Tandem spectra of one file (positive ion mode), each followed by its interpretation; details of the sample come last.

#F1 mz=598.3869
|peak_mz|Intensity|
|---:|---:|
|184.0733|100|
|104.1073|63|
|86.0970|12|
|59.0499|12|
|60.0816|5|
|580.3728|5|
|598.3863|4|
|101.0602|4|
Fragments are those of a lysophosphatidylcholine. Mass fits LPC 24:5, C32H56NO7P, as [M+H]+. It comes off at 1864 s.
Peaks:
  59.0499 C3H7O+
  60.0816 C3H10N+
  86.0970 C5H12N+
  104.1073 C5H14NO+
  184.0733 C5H15NO4P+
  598.3863 C32H57NO7P+ (precursor)

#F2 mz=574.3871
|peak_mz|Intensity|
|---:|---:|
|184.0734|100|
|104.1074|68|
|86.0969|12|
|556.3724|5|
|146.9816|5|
C30H57NO7P+; most likely C30H56NO7P as [M+H]+. No structure assigned. (p = 0.96). It comes off at 1866 s.
Peaks:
  86.0969 C5H12N+
  104.1074 C5H14NO+
  184.0734 C5H15NO4P+

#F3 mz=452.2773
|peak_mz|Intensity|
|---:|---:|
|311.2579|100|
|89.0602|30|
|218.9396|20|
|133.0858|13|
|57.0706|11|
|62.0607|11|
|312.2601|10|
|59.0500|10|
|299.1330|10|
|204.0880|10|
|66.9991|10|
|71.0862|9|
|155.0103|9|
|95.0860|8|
Composition C21H43NO7P+; not identified further. (p = 0.99). It comes off at 1867 s.
Peaks:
  57.0706 C4H9+
  59.0500 C3H7O+
  62.0607 C2H8NO+
  71.0862 C5H11+
  89.0602 C4H9O2+
  95.0860 C7H11+
  133.0858 C6H13O3+
  155.0103 C3H8O5P+
  311.2579 C19H35O3+ (C2H8NO4P lost)

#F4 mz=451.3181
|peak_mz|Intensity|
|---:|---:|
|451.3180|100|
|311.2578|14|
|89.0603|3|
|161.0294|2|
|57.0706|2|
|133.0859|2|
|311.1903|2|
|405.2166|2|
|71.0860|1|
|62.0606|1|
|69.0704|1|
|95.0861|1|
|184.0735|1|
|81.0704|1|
Composition C28H44NaO3+; not identified further. This ion alone may not settle the call. (p = 0.98). It comes off at 1868 s.
Peaks:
  57.0706 C4H9+
  69.0704 C5H9+
  71.0860 C5H11+
  81.0704 C6H9+
  95.0861 C7H11+
  311.2578 C19H35O3+ (C9H9Na lost)
  451.3180 C28H44NaO3+ (precursor)

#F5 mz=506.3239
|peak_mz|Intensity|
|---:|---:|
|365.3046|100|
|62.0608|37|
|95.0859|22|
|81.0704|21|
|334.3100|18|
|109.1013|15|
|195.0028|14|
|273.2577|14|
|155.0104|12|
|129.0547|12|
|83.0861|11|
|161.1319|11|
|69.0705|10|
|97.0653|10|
Fragments are those of a lysophosphatidylethanolamine. Mass fits LPE 20:2, C25H48NO7P, as [M+H]+. The chain is known only by its carbons and double bonds. It comes off at 1869 s.
Peaks:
  62.0608 C2H8NO+
  69.0705 C5H9+
  81.0704 C6H9+
  83.0861 C6H11+
  95.0859 C7H11+
  97.0653 C6H9O+
  109.1013 C8H13+
  129.0547 C6H9O3+
  155.0104 C3H8O5P+
  273.2577 C20H33+

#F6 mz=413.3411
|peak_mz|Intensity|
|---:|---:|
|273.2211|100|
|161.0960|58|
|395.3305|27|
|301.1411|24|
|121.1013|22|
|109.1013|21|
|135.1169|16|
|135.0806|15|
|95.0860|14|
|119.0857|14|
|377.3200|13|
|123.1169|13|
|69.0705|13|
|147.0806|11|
Composition C28H45O2+; not identified further. (p = 1.00). It comes off at 1870 s.
Peaks:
  69.0705 C5H9+
  95.0860 C7H11+
  109.1013 C8H13+
  119.0857 C9H11+
  121.1013 C9H13+
  123.1169 C9H15+
  135.0806 C9H11O+
  135.1169 C10H15+
  147.0806 C10H11O+
  161.0960 C11H13O+
  273.2211 C19H29O+ (C9H16O lost)
  377.3200 C28H41+ (2 H2O lost)
  395.3305 C28H43O+ (H2O lost)

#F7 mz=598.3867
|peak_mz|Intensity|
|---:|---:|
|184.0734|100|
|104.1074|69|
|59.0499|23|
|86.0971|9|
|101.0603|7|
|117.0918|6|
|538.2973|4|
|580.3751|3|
Level 3: LPC 24:5 | C32H56NO7P | [M+H]+. It comes off at 1871 s.
Peaks:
  59.0499 C3H7O+
  86.0971 C5H12N+
  101.0603 C5H9O2+
  104.1074 C5H14NO+
  117.0918 C6H13O2+
  184.0734 C5H15NO4P+

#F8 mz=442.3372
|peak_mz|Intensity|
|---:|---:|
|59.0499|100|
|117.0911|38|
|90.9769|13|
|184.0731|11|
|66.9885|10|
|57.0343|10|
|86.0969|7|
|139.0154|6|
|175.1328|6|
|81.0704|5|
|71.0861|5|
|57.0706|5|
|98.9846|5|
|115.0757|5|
[M+NH4]+ of C21H44O8: PPG (7), CC(O)COC(C)COC(C)COC(C)COC(C)COC(C)COC(C)CO, or an isomer much like it. (p = 0.91). It comes off at 1872 s.
Ranked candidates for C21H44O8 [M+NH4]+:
  PPG (7), CC(O)COC(C)COC(C)COC(C)COC(C)COC(C)COC(C)CO (0.33)
  CC(O)COCC(C)OCC(C)OCC(C)OCC(C)OCC(C)OCC(C)O (0.06)
  not listed (0.61)
Peaks:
  57.0343 C3H5O+
  57.0706 C4H9+
  59.0499 C3H7O+
  71.0861 C5H11+
  81.0704 C6H9+
  115.0757 C6H11O2+
  117.0911 C6H13O2+
  175.1328 C9H19O3+
  184.0731 C9H12O4+•

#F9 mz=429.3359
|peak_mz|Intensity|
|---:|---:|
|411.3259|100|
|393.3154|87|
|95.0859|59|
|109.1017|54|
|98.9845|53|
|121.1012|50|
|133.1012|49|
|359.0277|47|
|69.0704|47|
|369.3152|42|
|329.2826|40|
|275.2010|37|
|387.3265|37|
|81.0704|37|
Composition C28H45O3+; not identified further. (p = 1.00). It comes off at 1873 s.
Peaks:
  69.0704 C5H9+
  81.0704 C6H9+
  95.0859 C7H11+
  109.1017 C8H13+
  121.1012 C9H13+
  133.1012 C10H13+
  275.2010 C18H27O2+ (C10H18O lost)
  369.3152 C26H41O+ (C2H4O2 lost)
  387.3265 C26H43O2+ (C2H2O lost)
  393.3154 C28H41O+ (2 H2O lost)
  411.3259 C28H43O2+ (H2O lost)

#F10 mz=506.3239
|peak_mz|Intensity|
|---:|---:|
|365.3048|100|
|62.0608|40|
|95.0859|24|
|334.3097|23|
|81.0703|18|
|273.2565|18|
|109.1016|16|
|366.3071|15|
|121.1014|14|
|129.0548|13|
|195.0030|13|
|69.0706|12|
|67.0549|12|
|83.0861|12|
[M+H]+ of LPE 20:2, C25H48NO7P (rule-based lipid annotation). The chain is known only by its carbons and double bonds. It comes off at 1874 s.
Peaks:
  62.0608 C2H8NO+
  67.0549 C5H7+
  69.0706 C5H9+
  81.0703 C6H9+
  83.0861 C6H11+
  95.0859 C7H11+
  109.1016 C8H13+
  121.1014 C9H13+
  129.0548 C6H9O3+
  365.3048 C23H41O3+ (C2H8NO4P lost)

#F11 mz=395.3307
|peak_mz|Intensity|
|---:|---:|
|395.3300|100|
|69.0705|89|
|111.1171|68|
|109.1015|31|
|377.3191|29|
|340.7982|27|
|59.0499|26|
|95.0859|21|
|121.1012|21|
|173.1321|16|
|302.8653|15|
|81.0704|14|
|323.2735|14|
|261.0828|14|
Tentative composition C28H43O+. (p = 0.81). It comes off at 1875 s.
Peaks:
  59.0499 C3H7O+
  69.0705 C5H9+
  81.0704 C6H9+
  95.0859 C7H11+
  109.1015 C8H13+
  111.1171 C8H15+
  121.1012 C9H13+
  173.1321 C13H17+
  323.2735 C24H35+ (C4H8O lost)
  395.3300 C28H43O+ (precursor)

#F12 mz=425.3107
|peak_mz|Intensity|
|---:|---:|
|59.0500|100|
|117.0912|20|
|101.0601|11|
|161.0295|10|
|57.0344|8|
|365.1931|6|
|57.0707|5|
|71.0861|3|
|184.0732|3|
[M+H]+ of C21H44O8: PPG (7), CC(O)COC(C)COC(C)COC(C)COC(C)COC(C)COC(C)CO, or an isomer much like it. (p = 0.91). It comes off at 1876 s.
Ranked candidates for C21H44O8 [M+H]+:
  PPG (7), CC(O)COC(C)COC(C)COC(C)COC(C)COC(C)COC(C)CO (0.27)
  CC(O)COCC(C)OCC(C)OCC(C)OCC(C)OCC(C)OCC(C)O (0.06)
  not listed (0.67)
Peaks:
  57.0344 C3H5O+
  57.0707 C4H9+
  59.0500 C3H7O+
  101.0601 C5H9O2+
  117.0912 C6H13O2+

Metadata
Species: Bathymodiolus azoricus
Mass spectrometer: Q Exactive
Preparation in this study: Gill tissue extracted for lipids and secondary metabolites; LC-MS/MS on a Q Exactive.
Material: gill tissue
Study: Bathymodiolus comp
Tags: metabolomics
